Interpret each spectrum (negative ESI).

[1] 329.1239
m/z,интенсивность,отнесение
59.0140,100,C2H3O2-
87.0088,47,C3H3O3-
143.0711,42,C7H11O3- (C8H10O5 lost)
233.2893,35,
290.7869,32,
Interpretation: Composition C15H21O8-; not identified further. (p = 0.92). Elutes at 28.5 min. CE 30.

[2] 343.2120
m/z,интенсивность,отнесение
59.0141,100,C2H3O2-
312.0833,33,
252.9630,33,
144.8787,29,
Interpretation: Composition C18H31O6-; not identified further. (p = 0.96). Elutes at 28.5 min. CE 30.

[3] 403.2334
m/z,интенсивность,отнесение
59.0139,100,C2H3O2-
97.0667,32,C6H9O-
57.0347,27,C3H5O-
201.2041,27,
116.9377,23,
Interpretation: Composition C20H35O8-; not identified further. (p = 0.98). Elutes at 28.5 min. CE 30.

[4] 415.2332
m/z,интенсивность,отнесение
59.0137,100,C2H3O2-
415.2333,35,C21H35O8- (precursor)
56.9359,22,
87.0089,21,C3H3O3-
Interpretation: Composition C21H35O8-; not identified further. (p = 0.90). Elutes at 28.5 min. CE 30.

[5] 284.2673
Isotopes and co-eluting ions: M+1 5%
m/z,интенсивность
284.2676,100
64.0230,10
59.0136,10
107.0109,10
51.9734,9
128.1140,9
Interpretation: Unknown. Elutes at 28.5 min. CE 30.

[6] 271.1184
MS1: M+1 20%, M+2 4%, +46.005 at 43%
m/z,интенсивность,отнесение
271.1194,100,C13H19O6- (precursor)
87.0086,49,C3H3O3- (C10H16O3 lost)
59.0138,32,C2H3O2-
183.1027,32,C10H15O3- (C3H4O3 lost)
229.9292,24,
211.9189,20,
227.1289,18,C12H19O4- (CO2 lost)
57.0346,16,C3H5O-
97.0658,16,C6H9O- (C7H10O5 lost)
173.0452,13,C7H9O5- (C6H10O lost)
213.1497,13,
73.0292,12,C3H5O2- (C10H14O4 lost)
99.0449,12,C5H7O2- (C8H12O4 lost)
111.0447,12,C6H7O2- (C7H12O4 lost)
Interpretation: Composition C13H19O6-; not identified further. (p = 0.98). Elutes at 28.5 min. CE 30.

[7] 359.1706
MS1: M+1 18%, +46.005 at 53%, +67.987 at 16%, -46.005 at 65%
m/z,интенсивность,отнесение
59.0138,100,C2H3O2-
87.0086,19,C3H3O3-
113.0621,16,
97.0656,16,C6H9O-
94.0932,13,
64.0307,12,
Interpretation: Composition C17H27O8-; not identified further. (p = 0.98). Elutes at 28.5 min. CE 30.

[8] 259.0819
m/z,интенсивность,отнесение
59.0138,100,C2H3O2-
87.0086,95,C3H3O3- (C8H12O4 lost)
Interpretation: Composition C11H15O7-; not identified further. (p = 0.99). Elutes at 28.5 min. CE 30.

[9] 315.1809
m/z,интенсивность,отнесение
59.0138,100,C2H3O2-
87.0088,32,C3H3O3-
75.1084,19,
109.1330,17,
113.1391,16,
85.8797,15,
Interpretation: Composition C16H27O6-; not identified further. (p = 0.90). Elutes at 28.5 min. CE 30.

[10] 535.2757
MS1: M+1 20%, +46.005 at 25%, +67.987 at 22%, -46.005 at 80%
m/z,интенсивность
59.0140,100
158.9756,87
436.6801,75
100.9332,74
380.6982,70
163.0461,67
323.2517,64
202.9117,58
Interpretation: No confident match or formula. Elutes at 28.5 min. CE 30.

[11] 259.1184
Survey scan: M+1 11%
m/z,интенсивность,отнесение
87.0086,100,C3H3O3- (C9H16O3 lost)
259.1191,98,C12H19O6- (precursor)
59.0138,67,C2H3O2-
143.0713,27,C7H11O3- (C5H8O3 lost)
99.0449,22,C5H7O2- (C7H12O4 lost)
57.0345,18,C3H5O-
73.0293,17,C3H5O2- (C9H14O4 lost)
113.0606,15,C6H9O2- (C6H10O4 lost)
111.0813,13,C7H11O- (C5H8O5 lost)
153.0920,9,C9H13O2- (C3H6O4 lost)
97.0655,9,C6H9O- (C6H10O5 lost)
127.0763,8,C7H11O2- (C5H8O4 lost)
95.0501,7,C6H7O- (C6H12O5 lost)
127.0403,6,C6H7O3- (C6H12O3 lost)
Interpretation: Composition C12H19O6-; not identified further. (p = 1.00). Elutes at 28.5 min. CE 30.

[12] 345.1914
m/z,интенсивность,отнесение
59.0137,100,C2H3O2-
87.0088,34,C3H3O3-
113.0613,22,C6H9O2-
57.0344,21,C3H5O-
194.0430,16,
Interpretation: Composition C17H29O7-; not identified further. (p = 0.98). Elutes at 28.5 min. CE 30.

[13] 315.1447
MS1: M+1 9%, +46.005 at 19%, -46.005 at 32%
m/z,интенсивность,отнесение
59.0137,100,C2H3O2-
87.0090,25,C3H3O3-
73.0294,17,C3H5O2-
225.1904,15,
202.1751,14,
Interpretation: Best ion formula, uncertain: C15H23O7-. (p = 0.54). Elutes at 28.6 min. CE 30.

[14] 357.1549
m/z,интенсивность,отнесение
59.0138,100,C2H3O2-
143.0713,32,C7H11O3-
87.0088,31,C3H3O3-
152.0782,22,
Interpretation: Composition C17H25O8-; not identified further. (p = 0.96). Elutes at 28.6 min. CE 30.

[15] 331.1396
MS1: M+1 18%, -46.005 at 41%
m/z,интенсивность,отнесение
59.0138,100,C2H3O2-
271.1188,19,C13H19O6- (C2H4O2 lost)
87.0086,12,C3H3O3-
113.0607,6,C6H9O2-
73.0293,4,C3H5O2-
57.0346,4,C3H5O-
99.0449,4,
97.0657,3,
183.1025,3,
143.0710,3,
253.1092,3,
139.0762,3,
129.0558,2,
61.9883,2,
Interpretation: Composition C15H23O8-; not identified further. (p = 1.00). Elutes at 28.6 min. CE 30.

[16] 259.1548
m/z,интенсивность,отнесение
87.0086,100,C3H3O3- (C10H20O2 lost)
59.0138,55,C2H3O2-
259.1556,47,C13H23O5- (precursor)
57.0343,24,C3H5O-
135.0055,19,
Interpretation: Composition C13H23O5-; not identified further. (p = 0.99). Elutes at 28.6 min. CE 30.

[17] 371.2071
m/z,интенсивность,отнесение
59.0139,100,C2H3O2-
234.9309,34,
116.9437,31,
209.8368,29,
Interpretation: Composition C19H31O7-; not identified further. (p = 0.91). Elutes at 28.6 min. CE 30.

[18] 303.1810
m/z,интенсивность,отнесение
59.0137,100,C2H3O2-
87.0089,33,C3H3O3-
183.9227,18,
184.2322,17,
Interpretation: Composition C15H27O6-; not identified further. (p = 0.94). Elutes at 28.6 min. CE 30.

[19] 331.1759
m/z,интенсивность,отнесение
59.0138,100,C2H3O2-
271.1178,18,C13H19O6- (C3H8O lost)
59.0174,15,
87.0089,11,C3H3O3-
113.0612,10,C6H9O2-
94.8792,9,
Interpretation: Composition C16H27O7-; not identified further. (p = 0.98). Elutes at 28.6 min. CE 30.

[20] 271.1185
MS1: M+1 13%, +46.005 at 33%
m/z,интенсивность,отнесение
271.1192,100,C13H19O6- (precursor)
87.0085,43,C3H3O3- (C10H16O3 lost)
59.0138,32,C2H3O2-
183.1026,28,C10H15O3- (C3H4O3 lost)
229.9293,20,
97.0657,18,C6H9O- (C7H10O5 lost)
57.0346,18,C3H5O-
211.9192,17,
227.1296,15,C12H19O4- (CO2 lost)
173.0455,15,C7H9O5- (C6H10O lost)
73.0293,14,C3H5O2- (C10H14O4 lost)
113.0604,12,C6H9O2- (C7H10O4 lost)
213.1490,11,
99.0451,10,C5H7O2- (C8H12O4 lost)
Interpretation: Composition C13H19O6-; not identified further. (p = 0.98). Elutes at 28.6 min. CE 30.

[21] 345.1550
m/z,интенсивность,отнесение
59.0139,100,C2H3O2-
87.0091,45,C3H3O3-
345.1566,42,C16H25O8- (precursor)
129.9416,23,
62.9077,21,
Interpretation: Composition C16H25O8-; not identified further. (p = 0.97). Elutes at 28.6 min. CE 30.

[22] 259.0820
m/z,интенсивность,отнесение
87.0090,100,C3H3O3- (C8H12O4 lost)
59.0139,90,C2H3O2-
143.0710,36,C7H11O3- (C4H4O4 lost)
115.9179,27,
122.0437,26,
Interpretation: Composition C11H15O7-; not identified further. (p = 0.91). Elutes at 28.6 min. CE 30.
Chance of each structure for C11H16O7 [M-H]-: CC(=O)C1(O)OC(C)C(O)(C(C)=O)C1(O)C(C)=O 0.09 | CC(=O)OC1C(C)OC(O)(C(C)=O)C1(O)C(C)=O 0.06 | something else 0.85

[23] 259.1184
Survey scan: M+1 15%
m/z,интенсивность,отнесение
87.0088,100,C3H3O3- (C9H16O3 lost)
259.1189,87,C12H19O6- (precursor)
59.0138,66,C2H3O2-
57.0346,29,C3H5O-
245.8829,29,
109.8645,26,
Interpretation: Composition C12H19O6-; not identified further. (p = 0.90). Elutes at 28.6 min. CE 30.
Chance of each structure for C12H20O6 [M-H]-: 8-[(2S,4S)-2,4-dihydroxy-3-oxooxolan-2-yl]octanoic acid, O=C(O)CCCCCCCC1(O)OCC(O)C1=O 0.14 | OC1OC2COC3(CCCCC3)OC2C(O)C1O 0.04 | something else 0.82

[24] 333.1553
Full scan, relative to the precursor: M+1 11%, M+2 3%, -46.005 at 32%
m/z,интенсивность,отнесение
59.0138,100,C2H3O2-
87.0085,49,C3H3O3-
113.0605,31,C6H9O2-
333.1545,29,C15H25O8- (precursor)
57.0345,26,C3H5O-
95.0501,19,C6H7O-
61.9883,17,
143.0712,17,C7H11O3- (C8H14O5 lost)
97.0657,16,C6H9O-
273.1347,13,C13H21O6- (C2H4O2 lost)
99.0451,13,C5H7O2-
73.0294,10,C3H5O2-
159.0668,7,C7H11O4- (C8H14O4 lost)
259.1198,7,
Interpretation: Composition C15H25O8-; not identified further. (p = 0.93). Elutes at 28.7 min. CE 30.

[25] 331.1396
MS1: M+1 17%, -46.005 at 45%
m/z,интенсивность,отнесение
59.0137,100,C2H3O2-
271.1197,30,
87.0091,21,C3H3O3-
128.0331,10,
Interpretation: Composition C15H23O8-; not identified further. (p = 0.99). Elutes at 28.7 min. CE 30.

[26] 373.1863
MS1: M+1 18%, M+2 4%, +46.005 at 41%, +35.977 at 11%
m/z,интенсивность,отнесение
59.0138,100,C2H3O2-
87.0085,26,C3H3O3-
143.0712,14,C7H11O3-
113.0606,13,C6H9O2-
57.0345,11,C3H5O-
97.0657,10,C6H9O-
127.0012,10,
313.1661,9,C16H25O6- (C2H4O2 lost)
141.0173,8,
99.0449,8,C5H7O2-
95.0500,8,C6H7O-
112.9856,7,
73.0294,7,C3H5O2-
61.9885,6,
Interpretation: Composition C18H29O8-; not identified further. (p = 0.98). Elutes at 28.7 min. CE 30.

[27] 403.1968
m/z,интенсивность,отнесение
59.0138,100,C2H3O2-
113.0611,33,C6H9O2-
61.9884,25,
66.8831,25,
57.0342,25,C3H5O-
74.8941,23,
Interpretation: Composition C19H31O9-; not identified further. (p = 0.97). Elutes at 28.7 min. CE 30.

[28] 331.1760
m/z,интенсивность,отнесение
59.0138,100,C2H3O2-
271.1171,18,
331.1729,14,C16H27O7- (precursor)
87.0085,14,C3H3O3-
99.0446,11,C5H7O2-
234.0861,10,
220.7727,9,
136.8331,9,
Interpretation: Composition C16H27O7-; not identified further. (p = 0.98). Elutes at 28.7 min. CE 30.

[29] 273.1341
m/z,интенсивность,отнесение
273.1352,100,C13H21O6- (precursor)
213.0768,92,C10H13O5- (C3H8O lost)
59.0138,83,C2H3O2-
87.0086,41,C3H3O3- (C10H18O3 lost)
169.0868,20,C9H13O3- (C4H8O3 lost)
57.0346,17,C3H5O-
113.0606,14,C6H9O2- (C7H12O4 lost)
143.0713,13,C7H11O3- (C6H10O3 lost)
99.0449,13,C5H7O2- (C8H14O4 lost)
87.0449,11,C4H7O2- (C9H14O4 lost)
73.0292,10,C3H5O2-
97.0656,10,C6H9O- (C7H12O5 lost)
127.0400,9,C6H7O3- (C7H14O3 lost)
255.1244,7,C13H19O5- (H2O lost)
Interpretation: Composition C13H21O6-; not identified further. (p = 1.00). Elutes at 28.7 min. CE 30.

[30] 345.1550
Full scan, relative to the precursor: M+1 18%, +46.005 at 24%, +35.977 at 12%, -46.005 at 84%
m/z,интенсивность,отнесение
59.0138,100,C2H3O2-
345.1564,48,C16H25O8- (precursor)
87.0090,41,C3H3O3-
166.8192,23,
Interpretation: Composition C16H25O8-; not identified further. (p = 0.97). Elutes at 28.7 min. CE 30.

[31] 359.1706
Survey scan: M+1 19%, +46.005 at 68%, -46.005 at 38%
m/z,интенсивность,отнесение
59.0138,100,C2H3O2-
87.0084,16,C3H3O3-
87.0451,15,C4H7O2-
99.0452,14,C5H7O2-
Interpretation: Composition C17H27O8-; not identified further. (p = 0.97). Elutes at 28.7 min. CE 30.

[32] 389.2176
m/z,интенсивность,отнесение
59.0138,100,C2H3O2-
87.0089,23,C3H3O3-
329.8895,22,
62.0471,19,
57.0346,18,C3H5O-
147.0721,16,
Interpretation: Composition C19H33O8-; not identified further. (p = 0.92). Elutes at 28.7 min. CE 30.

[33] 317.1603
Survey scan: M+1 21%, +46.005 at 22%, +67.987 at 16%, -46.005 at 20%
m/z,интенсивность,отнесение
59.0138,100,C2H3O2-
99.0449,39,C5H7O2-
235.9736,29,
234.9756,25,
87.0086,22,C3H3O3-
317.1605,19,C15H25O7- (precursor)
57.0345,15,C3H5O-
141.0168,12,
113.0606,11,C6H9O2-
257.1401,10,C13H21O5- (C2H4O2 lost)
143.0710,9,C7H11O3- (C8H14O4 lost)
191.9843,9,
95.0500,8,C6H7O-
97.0657,8,C6H9O-
Interpretation: Best ion formula, uncertain: C15H25O7-. (p = 0.84). Elutes at 28.7 min. CE 30.

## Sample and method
Organism or sample type: Caenorhabditis elegans
MS platform: Thermo Orbitrap ID-X Tribrid
Genotype: wild type
Material: whole worms (day 1 adults)
Method: negative mode lipidomics, C18
Medium: NGM plates with OP50, 51 mM NaCl
Time: day 1 adult
Sample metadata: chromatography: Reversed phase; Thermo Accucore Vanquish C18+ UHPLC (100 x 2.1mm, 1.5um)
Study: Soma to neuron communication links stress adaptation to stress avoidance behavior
